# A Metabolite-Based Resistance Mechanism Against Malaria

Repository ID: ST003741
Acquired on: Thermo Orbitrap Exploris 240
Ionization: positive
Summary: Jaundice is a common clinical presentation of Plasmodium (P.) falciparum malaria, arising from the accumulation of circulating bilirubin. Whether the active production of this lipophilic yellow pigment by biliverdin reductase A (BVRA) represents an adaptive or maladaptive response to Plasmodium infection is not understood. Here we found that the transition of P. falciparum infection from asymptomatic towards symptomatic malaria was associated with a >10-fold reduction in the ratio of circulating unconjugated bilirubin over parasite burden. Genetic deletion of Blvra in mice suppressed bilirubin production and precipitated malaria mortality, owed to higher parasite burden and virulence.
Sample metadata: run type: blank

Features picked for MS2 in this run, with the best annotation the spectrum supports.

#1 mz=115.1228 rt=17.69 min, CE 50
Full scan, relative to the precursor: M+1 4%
> 25 %: m/z 72.0807 [C4H10N+ loss of C2H5N]
5–25 %: m/z 55.0541 [C4H7+ loss of C2H8N2],70.0653 [C4H8N+ loss of C2H7N],98.0966 [C6H12N+ loss of NH3],115.1233 [precursor]
≤ 5 %: m/z 44.0495
Which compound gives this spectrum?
Likely formula C6H14N2 ([M+H]+, ion C6H15N2+).
Ranked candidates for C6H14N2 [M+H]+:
- 2,4,5-trimethylimidazolidine, CC1NC(C)C(C)N1, p=0.05
- 2-methyl-1,3-diazepane, CC1NCCCCN1, p=0.04
- N'-ethenylbutane-1,4-diamine, C=CNCCCCN, p=0.04
- 2-(aziridin-1-yl)-2-methylpropan-1-amine, CC(C)(CN)N1CC1, p=0.03
- other, p=0.84

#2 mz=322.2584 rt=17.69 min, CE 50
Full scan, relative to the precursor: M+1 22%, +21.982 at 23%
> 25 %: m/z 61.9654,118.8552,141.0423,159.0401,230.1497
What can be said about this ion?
Not annotated.

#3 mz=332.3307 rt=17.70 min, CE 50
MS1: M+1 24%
> 25 %: m/z 58.0651 [C3H8N+],91.0542 [C7H7+],332.3310 [precursor]
5–25 %: m/z 240.2683 [C16H34N+ loss of C7H8]
≤ 5 %: m/z 64.8918,72.0811,106.9332
What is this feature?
The ion is C23H42N+.

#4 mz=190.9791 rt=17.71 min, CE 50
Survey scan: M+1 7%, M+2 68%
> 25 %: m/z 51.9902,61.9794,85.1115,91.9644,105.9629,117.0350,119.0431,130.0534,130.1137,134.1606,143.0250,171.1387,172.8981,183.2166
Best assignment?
Unknown.

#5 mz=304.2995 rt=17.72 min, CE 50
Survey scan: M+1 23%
> 25 %: m/z 58.0651 [C3H8N+],91.0542 [C7H7+],304.2998 [precursor]
5–25 %: m/z 212.2375 [C14H30N+ loss of C7H8]
≤ 5 %: m/z 170.1868
Annotation?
[M]+ of C21H38N: Benzododecinium, CCCCCCCCCCCC[N+](C)(C)Cc1ccccc1, or an isomer much like it. Likely class: Benzene and substituted derivatives.
Ranked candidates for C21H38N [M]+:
- Benzododecinium, CCCCCCCCCCCC[N+](C)(C)Cc1ccccc1, p=0.97
- other, p=0.03

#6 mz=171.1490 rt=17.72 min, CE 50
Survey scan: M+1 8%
> 25 %: m/z 46.0651 [C2H8N+],55.0543 [C4H7+],72.0444 [C3H6NO+ loss of C6H13N],89.0713 [C3H9N2O+ loss of C6H10],171.1492 [precursor]
5–25 %: m/z 119.9594
What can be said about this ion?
Best structure, with high confidence: 3-Cyclohexyl-1,1-dimethylurea, CN(C)C(=O)NC1CCCCC1 (C9H18N2O, [M+H]+). Likely class: Organic carbonic acids and derivatives.
Ranked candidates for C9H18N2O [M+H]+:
- 3-Cyclohexyl-1,1-dimethylurea, CN(C)C(=O)NC1CCCCC1, p=0.91
- other, p=0.09

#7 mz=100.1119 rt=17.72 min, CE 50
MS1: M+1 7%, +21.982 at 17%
> 25 %: m/z 100.1120 [precursor]
5–25 %: m/z 44.0120,55.0543 [C4H7+ loss of C2H7N],72.9733,83.0858 [C6H11+ loss of NH3]
What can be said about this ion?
The ion is C6H14N+.

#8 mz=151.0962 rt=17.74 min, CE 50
> 25 %: m/z 45.0335 [C2H5O+],50.8947,128.0190
Which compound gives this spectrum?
The ion is C6H15O4+.
Ranked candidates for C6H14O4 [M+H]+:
- Triethylene glycol, OCCOCCOCCO, p=0.25
- 2,4-dimethoxybutane-1,3-diol, COCC(O)C(CO)OC, p=0.04
- other, p=0.71

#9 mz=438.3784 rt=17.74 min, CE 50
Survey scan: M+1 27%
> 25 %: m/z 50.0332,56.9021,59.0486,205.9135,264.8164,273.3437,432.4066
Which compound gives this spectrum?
Unassigned.

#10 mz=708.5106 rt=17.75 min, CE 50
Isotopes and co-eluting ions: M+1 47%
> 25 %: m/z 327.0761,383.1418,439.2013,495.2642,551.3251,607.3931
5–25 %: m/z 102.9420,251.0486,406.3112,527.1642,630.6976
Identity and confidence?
Unknown.

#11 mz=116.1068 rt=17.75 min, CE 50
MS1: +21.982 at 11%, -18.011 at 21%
> 25 %: m/z 70.0652 [C4H8N+ loss of C2H6O],72.0809 [C4H10N+ loss of C2H4O],98.0966 [C6H12N+ loss of H2O],116.1071 [precursor]
5–25 %: m/z 73.0842
Annotation?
The ion is C6H14NO+.

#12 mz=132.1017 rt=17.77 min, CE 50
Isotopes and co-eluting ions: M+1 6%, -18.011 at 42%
> 25 %: m/z 86.0965 [C5H12N+ loss of CH2O2]
5–25 %: m/z 63.0727,64.0247,69.0701 [C5H9+ loss of CH5NO2],87.0425,123.0708
What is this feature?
Likely formula C6H13NO2 ([M+H]+, ion C6H14NO2+). Likely class: Carboxylic acids and derivatives.
Ranked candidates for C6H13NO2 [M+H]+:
- Leucine, CC(C)CC(N)C(=O)O, p=0.27
- Isoleucine, CCC(C)C(N)C(=O)O, p=0.07
- Norleucine, CCCCC(N)C(=O)O, p=0.03
- other, p=0.63
